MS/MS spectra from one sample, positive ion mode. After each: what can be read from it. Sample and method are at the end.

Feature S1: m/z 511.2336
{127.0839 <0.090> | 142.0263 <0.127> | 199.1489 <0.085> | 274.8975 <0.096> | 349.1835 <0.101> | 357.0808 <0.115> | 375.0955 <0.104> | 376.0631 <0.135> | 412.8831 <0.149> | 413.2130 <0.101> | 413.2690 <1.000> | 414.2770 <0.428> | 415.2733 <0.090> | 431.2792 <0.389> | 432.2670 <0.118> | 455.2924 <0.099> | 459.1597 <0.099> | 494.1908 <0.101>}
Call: Composition C24H40NaO8S+; not identified further. tR 4.0 min.
Assigned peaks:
m/z 199.1489 C15H19+
m/z 413.2690 C24H38NaO4+ (loss of H2O4S)
m/z 431.2792 C24H40NaO5+ (loss of SO3)

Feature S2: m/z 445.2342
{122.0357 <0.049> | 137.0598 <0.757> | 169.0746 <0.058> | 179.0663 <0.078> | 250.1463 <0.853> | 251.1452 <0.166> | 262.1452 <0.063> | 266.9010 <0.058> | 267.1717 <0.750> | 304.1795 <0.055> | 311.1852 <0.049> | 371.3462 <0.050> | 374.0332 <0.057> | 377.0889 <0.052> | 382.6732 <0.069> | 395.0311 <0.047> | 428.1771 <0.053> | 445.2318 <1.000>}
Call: Likely formula C24H32N2O6 ([M+H]+, ion C24H33N2O6+). tR 3.1 min.
Assigned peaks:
m/z 137.0598 C8H9O2+
m/z 179.0663 C5H11N2O5+
m/z 251.1452 C18H19O+ (loss of C6H14N2O5)
m/z 262.1452 C15H20NO3+ (loss of C9H13NO3)
m/z 267.1717 C14H23N2O3+ (loss of C10H10O3)
m/z 311.1852 C17H27O5+ (loss of C7H6N2O)
m/z 445.2318 C24H33N2O6+ precursor
Chance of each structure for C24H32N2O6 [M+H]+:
JBIR-94, COc1cc(CCC(=O)NCCCCNC(=O)CCc2ccc(O)c(OC)c2)ccc1O: 0.53
something else: 0.47

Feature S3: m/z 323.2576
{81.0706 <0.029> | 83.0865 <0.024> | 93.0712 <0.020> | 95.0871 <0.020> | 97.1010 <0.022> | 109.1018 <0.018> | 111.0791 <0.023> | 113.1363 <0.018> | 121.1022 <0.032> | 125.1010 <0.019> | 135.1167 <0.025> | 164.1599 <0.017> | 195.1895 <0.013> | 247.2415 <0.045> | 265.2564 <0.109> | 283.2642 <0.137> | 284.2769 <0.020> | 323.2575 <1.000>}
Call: Composition C20H35O3+; not identified further. tR 6.3 min.
Assigned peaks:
m/z 81.0706 C6H9+
m/z 83.0865 C6H11+
m/z 93.0712 C7H9+
m/z 97.1010 C7H13+
m/z 109.1018 C8H13+
m/z 121.1022 C9H13+
m/z 135.1167 C10H15+ (loss of C10H20O3)
m/z 247.2415 C18H31+ (loss of C2H4O3)
m/z 323.2575 C20H35O3+ precursor
Chance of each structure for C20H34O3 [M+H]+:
oxiren-2-yl (Z)-octadec-9-enoate, CCCCCCCCC=CCCCCCCCC(=O)OC1=CO1: 0.21
something else: 0.79

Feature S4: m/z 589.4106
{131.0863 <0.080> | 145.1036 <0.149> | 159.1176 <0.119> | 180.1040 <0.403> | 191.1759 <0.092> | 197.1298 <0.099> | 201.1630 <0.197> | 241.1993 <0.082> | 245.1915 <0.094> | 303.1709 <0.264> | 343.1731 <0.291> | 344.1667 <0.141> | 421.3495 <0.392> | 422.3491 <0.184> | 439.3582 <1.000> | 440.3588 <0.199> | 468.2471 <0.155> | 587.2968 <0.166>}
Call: Composition C35H57O7+; not identified further. tR 4.8 min.
Assigned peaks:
m/z 131.0863 C10H11+
m/z 159.1176 C12H15+
m/z 201.1630 C15H21+
m/z 245.1915 C17H25O+
m/z 343.1731 C17H27O7+
m/z 439.3582 C30H47O2+ (loss of C5H10O5)

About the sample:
Source: Homo sapiens
MS platform: impact
Preparation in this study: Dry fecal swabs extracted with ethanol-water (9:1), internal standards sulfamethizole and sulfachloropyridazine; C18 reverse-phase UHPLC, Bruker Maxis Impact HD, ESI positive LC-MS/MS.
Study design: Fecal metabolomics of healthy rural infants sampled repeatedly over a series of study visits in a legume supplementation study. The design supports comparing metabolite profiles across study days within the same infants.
Clinical group: healthy
Time: day 24
Extract: ethanol-water (9:1)
Method: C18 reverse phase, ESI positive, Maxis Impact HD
Material: feces
Data set: Malawi Legume Study
